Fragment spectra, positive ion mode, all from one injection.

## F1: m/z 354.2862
57.0709 : 0.012
59.0501 : 0.229 <C3H7O+>
83.0864 : 0.011
87.0448 : 0.113 <C4H7O2+>
89.0604 : 0.027
101.0967 : 0.034
102.1285 : 0.020
103.0760 : 1.000 <C5H11O2+>
104.0793 : 0.038
107.0708 : 0.012
119.0708 : 0.037
163.1332 : 0.032
175.1333 : 0.059 <C9H19O3+>
354.2855 : 0.016 <C17H40NO6+ (precursor)>
-> C17H40NO6+; most likely C17H36O6 as [M+NH4]+. No structure assigned. Likely class: Organooxygen compounds. tR 112 s.
Structure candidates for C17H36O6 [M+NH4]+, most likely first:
  42% CCCCOCCOCCOCOCCOCCOCCCC
  58% none of these

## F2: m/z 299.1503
59.0613 : 0.244
69.0344 : 0.920 <C4H5O+>
81.0707 : 0.106 <C6H9+>
83.0499 : 0.321 <C5H7O+>
85.0292 : 0.279 <C4H5O2+>
87.0448 : 0.143 <C4H7O2+>
88.1127 : 0.133
99.0447 : 0.181 <C5H7O2+>
103.0396 : 0.064 <C4H7O3+>
106.0659 : 0.210
107.0862 : 0.688 <C8H11+>
111.0445 : 0.278 <C6H7O2+>
119.0861 : 0.208 <C9H11+>
129.0550 : 0.430 <C6H9O3+>
135.0807 : 1.000 <C9H11O+>
147.0658 : 0.196 <C6H11O4+>
159.0813 : 0.062 <C11H11O+>
165.0760 : 0.153 <C6H13O5+>
-> C15H23O6+; most likely C15H22O6 as [M+H]+. No structure assigned. tR 115 s.
Structure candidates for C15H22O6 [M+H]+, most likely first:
  14% Cc1ccc(C2OCC(O)C(C(O)C(O)CO)O2)cc1C
  11% Cc1ccc(C2OC(CO)C(O)C(C(O)CO)O2)cc1C
  5% Cc1ccc(C2OCC(O)C(C(O)C(O)CO)O2)c(C)c1
  70% none of these

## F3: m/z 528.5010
57.0709 : 0.692 <C4H9+>
59.0613 : 0.973
71.0864 : 1.000 <C5H11+>
83.0499 : 0.049 <C5H7O+>
85.0293 : 0.112 <C4H5O2+>
85.1019 : 0.636 <C6H13+>
88.1128 : 0.836
91.9301 : 0.084
99.1176 : 0.063 <C7H15+>
101.0604 : 0.428 <C5H9O2+>
102.0920 : 0.056
102.1284 : 0.310
111.0445 : 0.308 <C6H7O2+>
129.0551 : 0.426 <C6H9O3+>
147.0656 : 0.342 <C6H11O4+>
311.2585 : 0.360
329.2685 : 0.114 <C19H37O4+>
511.4715 : 0.159 <C32H63O4+ loss of NH3>
-> Ion formula C32H66NO4+; adduct and structure open. tR 118 s.

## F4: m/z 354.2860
57.0708 : 0.016
59.0500 : 0.216 <C3H7O+>
83.0862 : 0.010
87.0448 : 0.108 <C4H7O2+>
89.0603 : 0.023
101.0967 : 0.036
103.0759 : 1.000 <C5H11O2+>
104.0792 : 0.037
107.0707 : 0.012
119.0707 : 0.035
147.0806 : 0.048 <C10H11O+>
148.0842 : 0.014
163.1330 : 0.031
175.1331 : 0.061 <C9H19O3+>
354.2845 : 0.017 <C17H40NO6+ (precursor)>
-> C17H40NO6+; most likely C17H36O6 as [M+NH4]+. No structure assigned. Likely class: Organooxygen compounds. tR 121 s.
Structure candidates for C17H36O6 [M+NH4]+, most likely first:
  42% CCCCOCCOCCOCOCCOCCOCCCC
  58% none of these

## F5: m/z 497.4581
57.0708 : 0.781 <C4H9+>
59.0613 : 0.914
71.0864 : 1.000 <C5H11+>
83.0500 : 0.141 <C5H7O+>
85.1020 : 0.667 <C6H13+>
88.1128 : 0.485
99.1176 : 0.105 <C7H15+>
101.0603 : 0.429 <C5H9O2+>
102.0920 : 0.233
102.1284 : 0.283
111.0447 : 0.390 <C6H7O2+>
113.1332 : 0.093 <C8H17+>
123.1173 : 0.096 <C9H15+>
129.0551 : 0.438 <C6H9O3+>
147.0654 : 0.396 <C6H11O4+>
297.2422 : 0.126 <C18H33O3+>
311.2584 : 0.097 <C19H35O3+>
437.1924 : 0.194
-> Ion formula C31H61O4+; adduct and structure open. tR 121 s.

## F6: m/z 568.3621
59.0613 : 0.949
60.0817 : 0.089 <C3H10N+>
73.0292 : 0.036
86.0972 : 0.301 <C5H12N+>
88.1128 : 0.329 <C5H14N+>
91.9308 : 0.050
102.0919 : 0.177 <C5H12NO+>
102.1285 : 0.151 <C6H16N+>
104.1076 : 0.736 <C5H14NO+>
119.0496 : 0.055 <C8H7O+>
125.0003 : 0.125 <C2H6O4P+>
154.0983 : 0.030
184.0737 : 1.000 <C5H15NO4P+>
518.3243 : 0.207 <C26H49NO7P+ loss of CH6O2>
536.3352 : 0.138 <C26H51NO8P+ loss of CH4O>
537.3402 : 0.036
550.3533 : 0.197 <C27H53NO8P+ loss of H2O>
568.3640 : 0.047 <C27H55NO9P+ (precursor)>
-> C27H55NO9P+; most likely C27H54NO9P as [M+H]+. No structure assigned. tR 122 s.
Structure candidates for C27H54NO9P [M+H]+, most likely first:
  14% COC(=O)CCCCCCCCCCCCCCCCC(=O)OCC(O)COP(=O)([O-])OCC[N+](C)(C)C (in silico)
  86% none of these

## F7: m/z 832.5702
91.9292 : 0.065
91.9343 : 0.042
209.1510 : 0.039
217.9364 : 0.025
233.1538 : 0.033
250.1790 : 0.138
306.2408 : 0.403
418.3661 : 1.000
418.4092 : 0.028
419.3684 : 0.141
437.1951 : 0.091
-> Not annotated. tR 128 s.

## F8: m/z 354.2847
57.0708 : 0.020
59.0501 : 0.228 <C3H7O+>
83.0863 : 0.013
87.0448 : 0.115 <C4H7O2+>
89.0605 : 0.025
101.0968 : 0.032
103.0760 : 1.000 <C5H11O2+>
104.0793 : 0.034
107.0711 : 0.010
119.0707 : 0.031
147.0808 : 0.018
163.1333 : 0.031
175.1333 : 0.060 <C9H19O3+>
354.2868 : 0.018 <C17H40NO6+ (precursor)>
-> C17H40NO6+; most likely C17H36O6 as [M+NH4]+. No structure assigned. Likely class: Organooxygen compounds. tR 131 s.
Structure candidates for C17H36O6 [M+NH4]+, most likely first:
  42% CCCCOCCOCCOCOCCOCCOCCCC
  58% none of these

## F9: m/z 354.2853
57.0708 : 0.017
59.0501 : 0.222 <C3H7O+>
83.0864 : 0.011
87.0448 : 0.116 <C4H7O2+>
89.0604 : 0.025
101.0968 : 0.033
103.0760 : 1.000 <C5H11O2+>
104.0793 : 0.044
107.0709 : 0.014
119.0708 : 0.034
121.0865 : 0.011
163.1333 : 0.031
175.1332 : 0.064 <C9H19O3+>
354.2849 : 0.018 <C17H40NO6+ (precursor)>
-> C17H40NO6+; most likely C17H36O6 as [M+NH4]+. No structure assigned. Likely class: Organooxygen compounds. tR 140 s.
Structure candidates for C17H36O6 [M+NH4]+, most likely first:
  42% CCCCOCCOCCOCOCCOCCOCCCC
  58% none of these

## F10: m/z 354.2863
57.0708 : 0.016
59.0501 : 0.225 <C3H7O+>
87.0448 : 0.115 <C4H7O2+>
89.0604 : 0.024
101.0967 : 0.034
103.0760 : 1.000 <C5H11O2+>
104.0793 : 0.041
107.0710 : 0.012
119.0707 : 0.034
163.1331 : 0.033
175.1332 : 0.058 <C9H19O3+>
354.2856 : 0.018 <C17H40NO6+ (precursor)>
-> C17H40NO6+; most likely C17H36O6 as [M+NH4]+. No structure assigned. tR 149 s.
Structure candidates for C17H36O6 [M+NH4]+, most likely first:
  42% CCCCOCCOCCOCOCCOCCOCCCC
  58% none of these

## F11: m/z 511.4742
55.0552 : 0.081 <C4H7+>
57.0708 : 0.754 <C4H9+>
59.0613 : 0.573
71.0864 : 1.000 <C5H11+>
73.0293 : 0.081 <C3H5O2+>
83.0498 : 0.144 <C5H7O+>
85.1020 : 0.524 <C6H13+>
88.1128 : 0.135
91.9312 : 0.084
99.1175 : 0.124 <C7H15+>
101.0604 : 0.432 <C5H9O2+>
111.0447 : 0.328 <C6H7O2+>
127.1490 : 0.038
129.0551 : 0.374 <C6H9O3+>
147.0654 : 0.256 <C6H11O4+>
195.0420 : 0.045
311.2583 : 0.209 <C19H35O3+>
329.2687 : 0.049 <C19H37O4+>
-> Ion formula C32H63O4+; adduct and structure open. tR 150 s.

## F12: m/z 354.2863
57.0708 : 0.017
59.0501 : 0.223 <C3H7O+>
83.0863 : 0.012
87.0448 : 0.112 <C4H7O2+>
89.0604 : 0.023
101.0968 : 0.036
103.0760 : 1.000 <C5H11O2+>
104.0793 : 0.038
107.0710 : 0.012
119.0708 : 0.040
163.1331 : 0.034
175.1332 : 0.064 <C9H19O3+>
354.2853 : 0.018 <C17H40NO6+ (precursor)>
-> C17H40NO6+; most likely C17H36O6 as [M+NH4]+. No structure assigned. Likely class: Organooxygen compounds. tR 158 s.
Structure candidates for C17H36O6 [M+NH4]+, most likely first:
  42% CCCCOCCOCCOCOCCOCCOCCCC
  58% none of these

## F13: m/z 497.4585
55.0551 : 0.050 <C4H7+>
57.0708 : 0.896 <C4H9+>
59.0613 : 0.555
71.0864 : 1.000 <C5H11+>
73.0292 : 0.101 <C3H5O2+>
83.0500 : 0.109 <C5H7O+>
85.1020 : 0.708 <C6H13+>
88.1130 : 0.181
89.0606 : 0.092
99.1177 : 0.105 <C7H15+>
101.0603 : 0.378 <C5H9O2+>
102.1283 : 0.095
111.0447 : 0.397 <C6H7O2+>
113.1331 : 0.091 <C8H17+>
129.0551 : 0.443 <C6H9O3+>
147.0655 : 0.342 <C6H11O4+>
297.2430 : 0.138 <C18H33O3+>
311.2590 : 0.092 <C19H35O3+>
-> Ion formula C31H61O4+; adduct and structure open. Likely class: Fatty Acyls. tR 158 s.

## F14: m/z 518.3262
59.0613 : 0.344
60.0816 : 0.028
86.0973 : 0.211 <C5H12N+>
88.1128 : 0.292 <C5H14N+>
89.1163 : 0.050
91.9322 : 0.106
100.9613 : 0.012
102.1283 : 0.025
104.1074 : 0.109 <C5H14NO+>
125.0005 : 0.096 <C2H6O4P+>
141.9873 : 0.013
147.0806 : 0.146 <C10H11O+>
148.0840 : 0.016
155.0798 : 0.014
184.0738 : 1.000 <C5H15NO4P+>
384.0685 : 0.014
518.3259 : 0.146 <C26H49NO7P+ (precursor)>
-> [M+H]+ of LPC 18:3, C26H48NO7P (rule-based lipid annotation). tR 158 s.

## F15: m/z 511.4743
55.0551 : 0.043 <C4H7+>
57.0708 : 0.714 <C4H9+>
59.0613 : 0.435
71.0864 : 1.000 <C5H11+>
73.0292 : 0.090 <C3H5O2+>
83.0499 : 0.114 <C5H7O+>
85.1020 : 0.570 <C6H13+>
88.1128 : 0.078
89.0606 : 0.048
99.1176 : 0.048 <C7H15+>
101.0604 : 0.346 <C5H9O2+>
102.1283 : 0.050
111.0447 : 0.329 <C6H7O2+>
113.1331 : 0.047 <C8H17+>
129.0550 : 0.403 <C6H9O3+>
147.0656 : 0.295 <C6H11O4+>
311.2592 : 0.252 <C19H35O3+>
470.3273 : 0.035
-> Ion formula C32H63O4+; adduct and structure open. tR 159 s.

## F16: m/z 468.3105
59.0613 : 0.123
60.0817 : 0.037
71.0864 : 0.012
86.0971 : 0.140 <C5H12N+>
88.1129 : 0.048 <C5H14N+>
89.0607 : 0.014
111.0445 : 0.011
125.0002 : 0.084 <C2H6O4P+>
184.0738 : 1.000 <C5H15NO4P+>
185.0776 : 0.050
227.2016 : 0.013
468.3106 : 0.061 <C22H47NO7P+ (precursor)>
-> Ion formula C22H47NO7P+; adduct and structure open. tR 164 s.

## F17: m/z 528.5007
57.0708 : 0.546 <C4H9+>
59.0613 : 0.591
71.0864 : 0.650 <C5H11+>
85.1020 : 0.393 <C6H13+>
88.1128 : 0.150
89.0604 : 0.042
91.9293 : 0.041
99.1175 : 0.036
101.0606 : 0.306 <C5H9O2+>
102.1283 : 0.051
111.0447 : 0.266 <C6H7O2+>
116.1439 : 1.000
129.0549 : 0.382 <C6H9O3+>
132.9058 : 0.035
147.0653 : 0.182 <C6H11O4+>
311.2592 : 0.275
329.2690 : 0.133 <C19H37O4+>
511.4711 : 0.170 <C32H63O4+ loss of NH3>
-> Ion formula C32H66NO4+; adduct and structure open. tR 165 s.

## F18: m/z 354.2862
57.0708 : 0.019
59.0501 : 0.226 <C3H7O+>
83.0864 : 0.010
87.0448 : 0.113 <C4H7O2+>
89.0604 : 0.025
101.0968 : 0.029
103.0760 : 1.000 <C5H11O2+>
104.0793 : 0.043
107.0710 : 0.013
119.0708 : 0.034
163.1331 : 0.031
175.1332 : 0.058 <C9H19O3+>
354.2857 : 0.019 <C17H40NO6+ (precursor)>
-> C17H40NO6+; most likely C17H36O6 as [M+NH4]+. No structure assigned. tR 167 s.
Structure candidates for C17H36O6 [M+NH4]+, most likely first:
  42% CCCCOCCOCCOCOCCOCCOCCCC
  58% none of these

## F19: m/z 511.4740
57.0709 : 0.749 <C4H9+>
59.0613 : 0.524
71.0864 : 1.000 <C5H11+>
73.0293 : 0.047 <C3H5O2+>
83.0500 : 0.040 <C5H7O+>
85.1020 : 0.656 <C6H13+>
88.1127 : 0.148
91.9282 : 0.104
91.9346 : 0.055
99.1177 : 0.112 <C7H15+>
101.0604 : 0.455 <C5H9O2+>
102.1282 : 0.058
111.0447 : 0.337 <C6H7O2+>
113.1331 : 0.056 <C8H17+>
129.0550 : 0.405 <C6H9O3+>
147.0655 : 0.367 <C6H11O4+>
311.2581 : 0.218 <C19H35O3+>
329.2697 : 0.044 <C19H37O4+>
-> Ion formula C32H63O4+; adduct and structure open. tR 168 s.

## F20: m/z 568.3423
59.0613 : 0.042
60.0817 : 0.039
86.0972 : 0.179 <C5H12N+>
89.0605 : 0.018
104.1077 : 0.026
125.0003 : 0.111 <C2H6O4P+>
184.0738 : 1.000 <C5H15NO4P+>
185.0772 : 0.035
550.3311 : 0.011
568.3412 : 0.073 <C30H51NO7P+ (precursor)>
-> Lipid: LPC 22:6 (C30H50NO7P, [M+H]+). The chain is known only by its carbons and double bonds. tR 169 s.

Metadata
Species: Homo sapiens
MS platform: Q-Exactive
Preparation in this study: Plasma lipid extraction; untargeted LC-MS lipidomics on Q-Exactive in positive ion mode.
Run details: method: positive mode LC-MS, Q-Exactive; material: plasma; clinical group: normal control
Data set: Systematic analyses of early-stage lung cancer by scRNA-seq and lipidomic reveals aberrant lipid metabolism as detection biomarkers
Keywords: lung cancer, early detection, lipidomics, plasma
